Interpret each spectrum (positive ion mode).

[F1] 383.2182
high [> 50 %]	383.2180 [precursor]
mid [15–50 %]	177.0518 [C8H10NaO3+] 243.1713 [C15H24NaO+]
low [≤ 15 %]	163.0361 [C7H8NaO3+] 178.0553 193.0468 [C8H10NaO4+] 229.1558 [C14H22NaO+] 244.1748 341.1708 365.2072
Annotation: C22H32NaO4+; most likely C22H32O4 as [M+Na]+. No structure assigned. It comes off at 6.0 min.
Candidates for C22H32O4 [M+Na]+, with the chance of each: BCA 5, COC1CCC(=O)C(CC2C(C(C)=CCC=C(C)C)=CCC2(C)O)=C1O 8%; Tricycloalternarene 10b, COC1CCC2=C(CC3C(C(C)CCC=C(C)CO)=CCC3(C)O2)C1=O 6%; something else 86%

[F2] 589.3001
high [> 50 %]	70.0650 [C4H8N+]
mid [15–50 %]	169.1330 [C9H17N2O+] 365.1847 [C22H25N2O3+] 393.1795 [C23H25N2O4+]
low [≤ 15 %]	116.0703 [C5H10NO2+] 120.0804 [C8H10N+] 172.1115 [C12H14N+] 197.1280 [C10H17N2O2+] 213.1228 [C10H17N2O3+] 246.1118 [C14H16NO3+] 263.1383 268.1324 [C17H18NO2+] 366.1880 375.1689 [C23H23N2O3+] 462.2374 [C27H32N3O4+] 492.2477 561.3049 [C32H41N4O5+] 589.2999 [precursor]
Annotation: C33H41N4O6+; most likely C33H40N4O6 as [M+H]+. No structure assigned. Class: Peptidomimetics. It comes off at 6.2 min.
Candidates for C33H40N4O6 [M+H]+, with the chance of each: CC(C)C1NC(=O)C2CCCN2C(=O)C(Cc2ccccc2)NC(=O)C(Cc2ccccc2)OC(=O)C2CCCN2C1=O (in silico) 21%; something else 79%

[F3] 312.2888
high [> 50 %]	86.0598 [C4H8NO+] 294.2783 [C19H36NO+]
mid [15–50 %]	69.0698 [C5H9+] 81.0697 [C6H9+] 95.0853 [C7H11+]
low [≤ 15 %]	55.0544 [C4H7+] 56.0497 [C3H6N+] 57.0700 [C4H9+] 67.0542 [C5H7+] 79.0541 [C6H7+] 83.0853 [C6H11+] 97.1010 [C7H13+] 105.0696 [C8H9+] 109.1009 [C8H13+] 133.1008 [C10H13+] 264.2679 [C18H34N+] 276.2679 [C19H34N+] 295.2816
Annotation: The ion is C19H38NO2+. It comes off at 6.1 min.

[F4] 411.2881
high [> 50 %]	85.0646 [C5H9O+] 269.1892 [C19H25O+]
mid [15–50 %]	113.0593 [C6H9O2+] 411.2878 [precursor]
low [≤ 15 %]	57.0700 [C4H9+] 67.0542 [C5H7+] 145.1008 [C11H13+] 147.1164 [C11H15+] 159.1164 [C12H15+] 199.1476 [C15H19+] 211.1477 [C16H19+] 251.1787 [C19H23+] 270.1927 281.2251 [C21H29+] 297.2201 [C21H29O+] 299.2358 [C21H31O+] 353.2462 [C24H33O2+] 393.2774 [C27H37O2+]
Annotation: The ion is C27H39O3+. Class: Steroids and steroid derivatives. It comes off at 6.1 min.

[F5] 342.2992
high [> 50 %]	60.0445 [C2H6NO+] 88.0754 [C4H10NO+]
mid [15–50 %]	95.0489 [C6H7O+] 109.1009 [C8H13+] 123.0437 [C7H7O2+] 189.1632 280.2626 [C18H34NO+] 298.2730 [C18H36NO2+] 342.2990 [precursor]
low [≤ 15 %]	67.0541 [C5H7+] 81.0697 [C6H9+] 95.0853 [C7H11+] 119.0852 [C9H11+] 145.1008 [C11H13+] 147.1164 [C11H15+] 155.0698 [C8H11O3+] 187.1476 [C14H19+] 311.1994
Annotation: Ion formula probably C20H40NO3+. It comes off at 6.1 min.

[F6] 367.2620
high [> 50 %]	367.2618 [precursor]
mid [15–50 %]	213.1268 [C15H17O+] 349.2514 [C25H33O+]
low [≤ 15 %]	81.0697 [C6H9+] 93.0696 [C7H9+] 95.0852 [C7H11+] 107.0852 [C8H11+] 109.1009 [C8H13+] 119.0852 [C9H11+] 121.1008 135.1164 [C10H15+] 149.1321 [C11H17+] 163.1476 [C12H19+] 185.1320 [C14H17+] 231.1373 [C15H19O2+] 321.2569 [C24H33+] 339.2669 [C24H35O+] 350.2549
Annotation: The ion is C25H35O2+. Class: Prenol lipids. It comes off at 6.2 min.

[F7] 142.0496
high [> 50 %]	142.0495 [precursor]
mid [15–50 %]	100.0391 [C4H6NO2+] 115.0387 [C5H7O3+]
low [≤ 15 %]	55.0180 [C3H3O+] 55.0543 [C4H7+] 70.0650 [C4H8N+] 72.0443 [C3H6NO+] 72.0807 74.0599 83.0489 [C5H7O+] 96.0440 [C5H6NO+] 97.0282 [C5H5O2+] 97.0646 97.0758 100.1118 114.1149 124.0389 [C6H6NO2+] 125.0230 [C6H5O3+]
Annotation: The ion is C6H8NO3+. It comes off at 6.0 min.

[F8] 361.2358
high [> 50 %]	95.0489 [C6H7O+] 109.1009 [C8H13+] 123.0437 [C7H7O2+] 145.1008 [C11H13+] 155.0699 [C8H11O3+] 189.1633 [C14H21+] 343.2252 [C22H31O3+]
mid [15–50 %]	81.0697 [C6H9+] 95.0853 [C7H11+] 107.0852 [C8H11+] 119.0852 [C9H11+] 121.1009 133.1008 [C10H13+] 147.1164 [C11H15+] 187.1476 [C14H19+] 235.1318 [C14H19O3+] 293.1894 [C21H25O+] 311.1992 [C21H27O2+]
Annotation: The ion is C22H33O4+. Class: Prenol lipids. It comes off at 6.0 min.

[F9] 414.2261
high [> 50 %]	119.0852 [C9H11+]
mid [15–50 %]	105.0696 [C8H9+] 161.1320 [C12H17+] 164.0701 [C9H10NO2+] 182.0807 [C9H12NO3+] 226.1067 [C11H16NO4+] 414.2272 [precursor]
low [≤ 15 %]	58.0652 [C3H8N+] 166.0857 [C9H12NO2+] 180.0650 [C9H10NO3+] 224.0911 [C11H14NO4+] 225.1630 [C17H21+] 253.1578 [C18H21O+] 253.1941 [C19H25+] 271.2044 [C19H27O+] 328.1896 [C20H26NO3+] 370.1996 [C22H28NO4+] 386.2310 [C23H32NO4+]
Annotation: The ion is C24H32NO5+. It comes off at 5.9 min.

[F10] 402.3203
high [> 50 %]	60.0445 [C2H6NO+] 135.0801 [C9H11O+] 146.0807 [C6H12NO3+] 402.3192 [precursor]
mid [15–50 %]	81.0697 [C6H9+] 93.0696 [C7H9+] 95.0853 [C7H11+] 107.0852 [C8H11+] 109.1009 [C8H13+] 119.0852 [C9H11+] 121.1008 128.0702 [C6H10NO2+] 133.1008 [C10H13+] 282.2783 [C18H36NO+] 300.2886 [C18H38NO2+]
low [≤ 15 %]	105.0696 [C8H9+] 145.1009 [C11H13+] 159.1164 [C12H15+]
Annotation: The ion is C22H44NO5+. It comes off at 6.1 min.

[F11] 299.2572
high [> 50 %]	57.0700 [C4H9+] 69.0698 [C5H9+] 71.0854 [C5H11+] 81.0697 [C6H9+] 83.0853 [C6H11+] 95.0853 [C7H11+] 97.1009 [C7H13+] 109.1009 [C8H13+] 155.1425 [C10H19O+] 282.2782
mid [15–50 %]	67.0542 [C5H7+] 85.1009 [C6H13+] 107.0852 [C8H11+] 111.1165 [C8H15+] 123.1164 [C9H15+] 141.1270 [C9H17O+] 245.2257 [C18H29+] 263.2360 [C18H31O+]
Annotation: The ion is C18H35O3+. Class: Fatty Acyls. It comes off at 6.2 min.

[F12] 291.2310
high [> 50 %]	217.1944 [C16H25+] 291.2309 [precursor]
mid [15–50 %]	67.0542 [C5H7+] 81.0697 [C6H9+] 93.0696 [C7H9+] 95.0853 [C7H11+] 105.0696 [C8H9+] 107.0852 [C8H11+] 119.0852 [C9H11+] 121.1008 133.1008 [C10H13+] 147.1164 [C11H15+] 161.1319 [C12H17+] 171.1163 175.1114 [C12H15O+] 175.1476 [C13H19+] 241.1943 [C18H25+] 259.2049 [C18H27O+]
Annotation: The ion is C19H31O2+. It comes off at 6.1 min.

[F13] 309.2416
high [> 50 %]	67.0542 [C5H7+] 81.0697 [C6H9+] 93.0696 [C7H9+] 95.0853 [C7H11+] 105.0696 [C8H9+] 107.0852 [C8H11+] 119.0852 [C9H11+] 121.1008 133.1008 [C10H13+] 147.1164 [C11H15+] 212.9713 217.1944 [C16H25+] 226.9505 230.9818 259.2049 [C18H27O+]
mid [15–50 %]	69.0698 [C5H9+] 79.0540 [C6H7+] 175.1476 [C13H19+]
Annotation: The ion is C19H33O3+. It comes off at 6.1 min.

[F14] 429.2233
high [> 50 %]	429.2231 [precursor]
mid [15–50 %]	369.2022 [C21H30NaO4+]
low [≤ 15 %]	85.0646 [C5H9O+] 113.0593 [C6H9O2+] 144.0651 161.1320 [C12H17+] 170.1170 182.1170 214.1067 269.1891 [C19H25O+] 289.1764 [C16H26NaO3+] 341.2080 [C20H30NaO3+] 351.1917 [C21H28NaO3+] 370.2055 393.2776 394.2733 411.2876 412.2840
Annotation: C23H34NaO6+; most likely C23H34O6 as [M+Na]+. No structure assigned. Class: Prenol lipids. It comes off at 6.1 min.

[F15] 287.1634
high [> 50 %]	165.0542 [C9H9O3+] 287.1634 [precursor]
mid [15–50 %]	113.0594 [C6H9O2+] 232.1086 [C14H16O3+•]
low [≤ 15 %]	81.0696 [C6H9+] 93.0697 [C7H9+] 105.0696 [C8H9+] 133.1008 [C10H13+] 135.1165 [C10H15+] 139.0386 [C7H7O3+] 191.0697 [C11H11O3+] 193.0854 [C11H13O3+] 205.0854 [C12H13O3+] 209.1319 [C16H17+] 219.1006 [C13H15O3+] 231.1009 [C14H15O3+] 233.1162 [C14H17O3+] 255.1370 [C17H19O2+]
Annotation: The ion is C18H23O3+. It comes off at 6.0 min.

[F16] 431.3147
high [> 50 %]	271.2048 [C19H27O+]
mid [15–50 %]	253.1944 [C19H25+] 413.3036
low [≤ 15 %]	85.0645 107.0852 [C8H11+] 109.1009 [C8H13+] 113.0594 121.1008 133.1008 [C10H13+] 147.1164 [C11H15+] 157.1007 [C12H13+] 159.1164 [C12H15+] 175.1113 [C12H15O+] 254.1977 272.2083 355.2618 414.3072 431.3136 [precursor]
Annotation: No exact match. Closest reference: diosgenin, CC1CCC2(OC1)OC1CC3C4CC=C5CC(O)CCC5(C)C4CCC3(C)C1C2C ([M+H]+ 415.3207), shifted by +15.9949 (+O). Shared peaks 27, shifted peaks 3. Ion C27H43O4+, neutral C27H42O4. The link is tentative. It comes off at 6.3 min.

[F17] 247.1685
high [> 50 %]	247.1685 [precursor]
mid [15–50 %]	107.0853 [C8H11+] 192.1140 [C12H16O2+•]
low [≤ 15 %]	95.0489 [C6H7O+] 99.0438 [C5H7O2+] 119.0853 [C9H11+] 123.0437 [C7H7O2+] 125.0594 [C7H9O2+] 133.1009 [C10H13+] 135.1165 [C10H15+] 141.0543 159.1164 [C12H15+] 169.1006 [C13H13+] 183.1164 [C14H15+] 191.1061 [C12H15O2+] 201.1269 [C14H17O+] 211.1113 229.1218
Annotation: The ion is C16H23O2+. It comes off at 6.3 min.

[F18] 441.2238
high [> 50 %]	441.2230 [precursor]
mid [15–50 %]	193.0467 [C8H10NaO4+] 271.1661 [C16H24NaO2+]
low [≤ 15 %]	69.0698 [C5H9+] 81.0697 [C6H9+] 83.0101 [C2H4NaO2+] 83.0853 [C6H11+] 95.0853 [C7H11+] 105.0695 [C8H9+] 107.0852 [C8H11+] 109.1008 [C8H13+] 123.1164 [C9H15+] 147.1164 [C11H15+] 173.0955 [C12H13O+] 272.1697 381.2020 [C22H30NaO4+] 405.2785 423.2901
Annotation: C24H34NaO6+; most likely C24H34O6 as [M+Na]+. No structure assigned. It comes off at 6.0 min.

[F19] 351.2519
high [> 50 %]	179.1425 [C12H19O+]
mid [15–50 %]	67.0542 [C5H7+] 71.0854 [C5H11+] 79.0540 [C6H7+] 81.0697 [C6H9+] 93.0696 [C7H9+] 95.0853 [C7H11+] 99.0801 [C6H11O+] 107.0852 [C8H11+] 109.1009 [C8H13+] 121.1008 135.1165 [C10H15+] 151.1113 [C10H15O+] 277.2153 [C18H29O2+] 351.2515 [precursor]
low [≤ 15 %]	119.0852 [C9H11+] 133.1008 [C10H13+] 161.1321 [C12H17+]
Annotation: The ion is C21H35O4+. It comes off at 6.2 min.

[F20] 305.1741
high [> 50 %]	113.0594 [C6H9O2+] 165.0542 [C9H9O3+] 287.1634 [C18H23O3+]
low [≤ 15 %]	69.0334 [C4H5O+] 81.0697 [C6H9+] 93.0696 [C7H9+] 95.0852 109.1010 114.0627 133.1009 [C10H13+] 135.1164 [C10H15+] 139.0385 [C7H7O3+] 147.1166 [C11H15+] 191.0697 [C11H11O3+] 205.0854 [C12H13O3+] 231.1010 [C14H15O3+] 232.1087 288.1666
Annotation: The ion is C18H25O4+. It comes off at 6.0 min.

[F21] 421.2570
high [> 50 %]	155.0698 [C8H11O3+]
mid [15–50 %]	95.0489 [C6H7O+] 95.0852 [C7H11+] 109.1009 [C8H13+] 121.1009 123.0437 [C7H7O2+] 133.1008 [C10H13+] 145.1008 [C11H13+] 147.1165 [C11H15+] 159.1164 [C12H15+] 201.1632 [C15H21+] 261.1478 [C16H21O3+] 311.1993 [C21H27O2+] 329.2099 [C21H29O3+] 343.2255 [C22H31O3+]
low [≤ 15 %]	105.0696 [C8H9+] 119.0852 [C9H11+] 275.1623
Annotation: Level 4: C24H37O6+. It comes off at 6.0 min.

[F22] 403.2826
high [> 50 %]	403.2846 [precursor]
mid [15–50 %]	81.0697 [C6H9+] 93.0697 [C7H9+] 95.0853 [C7H11+] 107.0853 [C8H11+] 109.1010 [C8H13+] 119.0852 [C9H11+] 121.1009 123.0801 [C8H11O+] 133.1008 [C10H13+] 135.0800 [C9H11O+] 135.1165 [C10H15+] 145.1007 [C11H13+] 147.1164 [C11H15+] 159.1163 [C12H15+] 161.1321 [C12H17+] 339.2675 [C24H35O+]
low [≤ 15 %]	123.1164 [C9H15+]
Annotation: The ion is C25H39O4+. It comes off at 6.3 min.

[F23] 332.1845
high [> 50 %]	109.1009 [C8H13+] 123.0436 [C7H7O2+] 163.1476 [C12H19+] 313.2168 332.1848 [precursor]
mid [15–50 %]	81.0697 [C6H9+] 95.0489 [C6H7O+] 95.0852 [C7H11+] 107.0852 [C8H11+] 121.1008 135.1164 [C10H15+] 141.0542 [C7H9O3+] 188.0548 189.1633 [C14H21+] 191.1789 [C14H23+] 295.2051 304.1897 [C18H26NO3+] 314.2199
Annotation: The ion is C19H26NO4+. It comes off at 5.9 min.

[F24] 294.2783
high [> 50 %]	86.0597 [C4H8NO+] 294.2781 [precursor]
mid [15–50 %]	69.0698 [C5H9+] 81.0697 [C6H9+] 95.0852 [C7H11+]
low [≤ 15 %]	55.0544 [C4H7+] 56.0496 [C3H6N+] 67.0542 [C5H7+] 68.0494 [C4H6N+] 79.0540 [C6H7+] 83.0853 [C6H11+] 93.0696 [C7H9+] 97.1009 [C7H13+] 105.0696 [C8H9+] 109.1009 [C8H13+] 133.1008 [C10H13+] 264.2678 [C18H34N+] 276.2677 [C19H34N+]
Annotation: The ion is C19H36NO+. It comes off at 6.1 min.

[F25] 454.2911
high [> 50 %]	313.2728 [C19H37O3+]
mid [15–50 %]	175.1226
low [≤ 15 %]	57.0337 [C3H5O+] 57.0701 [C4H9+] 67.0542 [C5H7+] 69.0698 [C5H9+] 71.0854 [C5H11+] 81.0697 [C6H9+] 83.0854 [C6H11+] 85.1010 [C6H13+] 95.0853 [C7H11+] 97.1010 109.1009 [C8H13+] 123.1165 266.1104 282.2780 [C18H36NO+] 314.2762 380.1822
Annotation: Lipid: LPE 16:0 (C21H44NO7P, [M+H]+). It comes off at 6.3 min.

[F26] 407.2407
high [> 50 %]	407.2395 [precursor]
mid [15–50 %]	95.0853 [C7H11+] 107.0852 [C8H11+] 109.1009 [C8H13+] 119.0852 [C9H11+] 121.1008 123.0437 [C7H7O2+] 125.0957 [C8H13O+] 147.1164 [C11H15+] 189.1633 [C14H21+] 311.1996 [C21H27O2+] 329.2101 [C21H29O3+] 347.2205 [C21H31O4+] 389.2296
low [≤ 15 %]	81.0697 [C6H9+] 187.1474 [C14H19+] 221.1163 [C13H17O3+] 390.0960
Annotation: C23H35O6+; most likely C23H34O6 as [M+H]+. No structure assigned. It comes off at 6.1 min.

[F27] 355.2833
high [> 50 %]	67.0542 [C5H7+] 81.0697 [C6H9+] 95.0853 [C7H11+] 109.1009 [C8H13+] 245.2258 [C18H29+] 263.2363 [C18H31O+] 337.2726 [C21H37O3+]
mid [15–50 %]	69.0698 [C5H9+] 83.0853 [C6H11+] 97.1010 [C7H13+] 107.0853 [C8H11+] 121.1009 123.1165 [C9H15+] 133.1008 [C10H13+] 135.1165 [C10H15+] 149.1321 [C11H17+] 161.1320 [C12H17+] 163.1477 [C12H19+]
Annotation: The ion is C21H39O4+. It comes off at 6.1 min.

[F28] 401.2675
high [> 50 %]	81.0697 [C6H9+] 93.0697 [C7H9+] 95.0853 [C7H11+] 107.0853 [C8H11+] 109.1009 [C8H13+] 119.0853 [C9H11+] 121.1009 133.1008 [C10H13+] 159.1164 [C12H15+]
mid [15–50 %]	105.0696 [C8H9+] 123.0801 [C8H11O+] 145.1008 [C11H13+] 146.0808 147.1164 [C11H15+] 173.1320 [C13H17+] 365.2464 [C25H33O2+] 383.2571 [C25H35O3+] 401.2682 [precursor]
Annotation: The ion is C25H37O4+. It comes off at 6.2 min.

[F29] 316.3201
high [> 50 %]	316.3199 [precursor]
low [≤ 15 %]	57.0700 [C4H9+] 70.0650 71.0854 [C5H11+] 85.1008 [C6H13+] 88.0755 102.0910 106.0860 298.3094 [C19H40NO+]
Annotation: The ion is C19H42NO2+. It comes off at 6.3 min.

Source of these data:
Source: Alternaria
Instrument: Q Exactive
Study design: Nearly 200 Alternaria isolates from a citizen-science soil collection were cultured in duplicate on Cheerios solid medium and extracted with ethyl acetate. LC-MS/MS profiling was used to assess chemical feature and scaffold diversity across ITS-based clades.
Run details: extract: ethyl acetate; time: 3 weeks; method: C18 reverse phase, positive ESI, Q Exactive; material: fungal culture extract
Data set: Chemical and Genetic Fungal Diversity
Keywords: LCMS, ALTERNARIA
